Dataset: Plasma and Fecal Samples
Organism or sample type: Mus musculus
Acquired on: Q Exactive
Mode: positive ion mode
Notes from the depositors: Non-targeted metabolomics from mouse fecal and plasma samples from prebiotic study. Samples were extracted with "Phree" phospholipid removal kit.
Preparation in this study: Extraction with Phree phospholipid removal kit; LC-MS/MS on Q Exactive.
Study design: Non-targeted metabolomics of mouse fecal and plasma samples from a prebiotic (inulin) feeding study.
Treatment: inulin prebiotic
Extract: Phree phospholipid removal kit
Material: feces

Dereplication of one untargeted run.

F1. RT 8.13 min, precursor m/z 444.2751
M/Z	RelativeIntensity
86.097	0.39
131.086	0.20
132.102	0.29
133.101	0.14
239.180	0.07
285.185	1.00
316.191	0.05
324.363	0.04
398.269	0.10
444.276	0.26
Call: Ion C26H38NO5+, likely [M+H]+ of C26H37NO5; structure open. Likely class: Prenol lipids.
Peak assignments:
- 86.097 C5H12N+
- 131.086 C10H11+
- 132.102 C6H14NO2+
- 133.101 C10H13+
- 239.180 C18H23+
- 285.185 C19H25O2+
- 316.191 C19H26NO3+
- 398.269 C25H36NO3+
- 444.276 C26H38NO5+ precursor
Structure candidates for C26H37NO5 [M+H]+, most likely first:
- 0.10 CCC(C)C(NC(=O)C(C)c1ccc2c(c1)CCC1C(C)(C(=O)O)CCCC21C)C(=O)O (in silico)
- 0.90 something else

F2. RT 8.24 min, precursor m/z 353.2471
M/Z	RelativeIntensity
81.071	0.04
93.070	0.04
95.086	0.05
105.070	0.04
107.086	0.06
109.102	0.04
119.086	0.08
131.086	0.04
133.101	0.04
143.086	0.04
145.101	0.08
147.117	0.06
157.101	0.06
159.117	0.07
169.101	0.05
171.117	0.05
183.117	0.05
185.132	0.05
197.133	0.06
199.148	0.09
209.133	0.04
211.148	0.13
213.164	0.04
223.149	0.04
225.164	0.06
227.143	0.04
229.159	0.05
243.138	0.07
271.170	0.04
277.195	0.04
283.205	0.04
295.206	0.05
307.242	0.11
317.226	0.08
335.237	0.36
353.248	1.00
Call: Ion formula C24H33O2+; adduct and structure open. Likely class: Steroids and steroid derivatives.
Peak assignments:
- 81.071 C6H9+
- 93.070 C7H9+
- 95.086 C7H11+
- 105.070 C8H9+
- 107.086 C8H11+
- 109.102 C8H13+
- 119.086 C9H11+
- 131.086 C10H11+
- 133.101 C10H13+
- 143.086 C11H11+
- 145.101 C11H13+
- 147.117 C11H15+
- 157.101 C12H13+
- 159.117 C12H15+
- 169.101 C13H13+
- 171.117 C13H15+
- 183.117 C14H15+
- 185.132 C14H17+
- 197.133 C15H17+
- 199.148 C15H19+
- 209.133 C16H17+
- 211.148 C16H19+
- 213.164 C16H21+
- 223.149 C17H19+
- 225.164 C17H21+
- 227.143 C16H19O+
- 229.159 C16H21O+
- 243.138 C16H19O2+
- 271.170 C18H23O2+
- 277.195 C21H25+
- 283.205 C20H27O+
- 295.206 C21H27O+
- 307.242 C23H31+
- 317.226 C24H29+
- 335.237 C24H31O+
- 353.248 C24H33O2+ precursor

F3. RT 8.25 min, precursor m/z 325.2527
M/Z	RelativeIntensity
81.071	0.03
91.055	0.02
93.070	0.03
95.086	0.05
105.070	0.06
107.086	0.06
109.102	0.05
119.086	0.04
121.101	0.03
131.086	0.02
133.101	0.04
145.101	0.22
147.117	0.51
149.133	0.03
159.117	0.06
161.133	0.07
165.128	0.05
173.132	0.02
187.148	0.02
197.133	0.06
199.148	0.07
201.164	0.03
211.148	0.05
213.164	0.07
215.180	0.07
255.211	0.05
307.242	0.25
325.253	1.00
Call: Ion formula C23H33O+; adduct and structure open.
Peak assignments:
- 81.071 C6H9+
- 91.055 C7H7+
- 93.070 C7H9+
- 95.086 C7H11+
- 105.070 C8H9+
- 107.086 C8H11+
- 109.102 C8H13+
- 119.086 C9H11+
- 121.101 C9H13+
- 131.086 C10H11+
- 133.101 C10H13+
- 145.101 C11H13+
- 147.117 C11H15+
- 149.133 C11H17+
- 159.117 C12H15+
- 161.133 C12H17+
- 165.128 C11H17O+
- 173.132 C13H17+
- 187.148 C14H19+
- 197.133 C15H17+
- 199.148 C15H19+
- 201.164 C15H21+
- 211.148 C16H19+
- 213.164 C16H21+
- 215.180 C16H23+
- 255.211 C19H27+
- 307.242 C23H31+
- 325.253 C23H33O+ precursor

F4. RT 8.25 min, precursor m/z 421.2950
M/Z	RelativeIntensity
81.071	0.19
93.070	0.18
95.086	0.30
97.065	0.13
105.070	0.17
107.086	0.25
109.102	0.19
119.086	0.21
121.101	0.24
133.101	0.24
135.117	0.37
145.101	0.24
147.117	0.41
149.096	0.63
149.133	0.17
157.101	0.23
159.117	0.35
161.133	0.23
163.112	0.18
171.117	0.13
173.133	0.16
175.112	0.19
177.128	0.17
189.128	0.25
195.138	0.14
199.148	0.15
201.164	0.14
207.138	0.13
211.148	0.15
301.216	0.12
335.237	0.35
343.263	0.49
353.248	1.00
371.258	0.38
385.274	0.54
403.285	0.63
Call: Level 4: C25H40O5 | [M+H]+.
Peak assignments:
- 81.071 C6H9+
- 93.070 C7H9+
- 95.086 C7H11+
- 97.065 C6H9O+
- 105.070 C8H9+
- 107.086 C8H11+
- 109.102 C8H13+
- 119.086 C9H11+
- 121.101 C9H13+
- 133.101 C10H13+
- 135.117 C10H15+
- 145.101 C11H13+
- 147.117 C11H15+
- 149.096 C10H13O+
- 149.133 C11H17+
- 157.101 C12H13+
- 159.117 C12H15+
- 161.133 C12H17+
- 163.112 C11H15O+
- 171.117 C13H15+
- 173.133 C13H17+
- 175.112 C12H15O+
- 177.128 C12H17O+
- 189.128 C13H17O+
- 195.138 C12H19O2+
- 199.148 C15H19+
- 201.164 C15H21+
- 207.138 C13H19O2+
- 211.148 C16H19+
- 301.216 C20H29O2+
- 335.237 C24H31O+
- 343.263 C23H35O2+
- 353.248 C24H33O2+
- 371.258 C24H35O3+
- 385.274 C25H37O3+
- 403.285 C25H39O4+

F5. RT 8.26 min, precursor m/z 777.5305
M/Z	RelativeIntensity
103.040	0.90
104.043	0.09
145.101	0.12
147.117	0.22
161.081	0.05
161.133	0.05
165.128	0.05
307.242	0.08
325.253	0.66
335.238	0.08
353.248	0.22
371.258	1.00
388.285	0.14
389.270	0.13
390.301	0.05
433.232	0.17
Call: Ion formula C48H73O8+; adduct and structure open. Likely class: Steroids and steroid derivatives. Another ion of the same compound would help confirm this.
Peak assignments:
- 103.040 C4H7O3+
- 145.101 C11H13+
- 147.117 C11H15+
- 161.081 C7H13O4+
- 161.133 C12H17+
- 165.128 C11H17O+
- 307.242 C23H31+
- 325.253 C23H33O+
- 335.238 C24H31O+
- 353.248 C24H33O2+
- 371.258 C24H35O3+
- 389.270 C24H37O4+

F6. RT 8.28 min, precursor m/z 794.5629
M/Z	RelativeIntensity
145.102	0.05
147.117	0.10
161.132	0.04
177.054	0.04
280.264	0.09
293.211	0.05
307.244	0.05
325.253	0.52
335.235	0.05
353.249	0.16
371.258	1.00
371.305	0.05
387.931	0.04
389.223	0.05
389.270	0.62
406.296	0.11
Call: No confident match or formula.

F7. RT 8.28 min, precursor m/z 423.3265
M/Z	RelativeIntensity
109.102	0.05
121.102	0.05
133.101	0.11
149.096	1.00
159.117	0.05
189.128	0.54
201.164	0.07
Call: Ion formula C29H43O2+; adduct and structure open. Likely class: Prenol lipids.
Peak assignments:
- 109.102 C8H13+
- 121.102 C9H13+
- 133.101 C10H13+
- 149.096 C10H13O+
- 159.117 C12H15+
- 189.128 C13H17O+
- 201.164 C15H21+

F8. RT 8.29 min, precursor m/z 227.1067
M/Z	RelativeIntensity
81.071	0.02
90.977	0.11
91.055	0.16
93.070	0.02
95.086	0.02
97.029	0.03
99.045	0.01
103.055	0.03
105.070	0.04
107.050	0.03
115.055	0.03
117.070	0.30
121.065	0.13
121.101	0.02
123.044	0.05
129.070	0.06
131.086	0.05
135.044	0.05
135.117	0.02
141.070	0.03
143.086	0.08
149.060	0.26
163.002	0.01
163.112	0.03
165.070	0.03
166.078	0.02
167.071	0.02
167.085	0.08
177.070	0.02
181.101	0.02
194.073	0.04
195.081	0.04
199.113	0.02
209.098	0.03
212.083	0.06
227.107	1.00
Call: Ion formula C15H15O2+; adduct and structure open.
Peak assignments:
- 81.071 C6H9+
- 91.055 C7H7+
- 93.070 C7H9+
- 95.086 C7H11+
- 97.029 C5H5O2+
- 99.045 C5H7O2+
- 103.055 C8H7+
- 105.070 C8H9+
- 107.050 C7H7O+
- 115.055 C9H7+
- 117.070 C9H9+
- 121.065 C8H9O+
- 123.044 C7H7O2+
- 129.070 C10H9+
- 131.086 C10H11+
- 135.044 C8H7O2+
- 141.070 C11H9+
- 143.086 C11H11+
- 149.060 C9H9O2+
- 165.070 C13H9+
- 167.085 C13H11+
- 177.070 C14H9+
- 181.101 C14H13+
- 194.073 C14H10O+•
- 195.081 C14H11O+
- 199.113 C14H15O+
- 212.083 C14H12O2+•
- 227.107 C15H15O2+ precursor
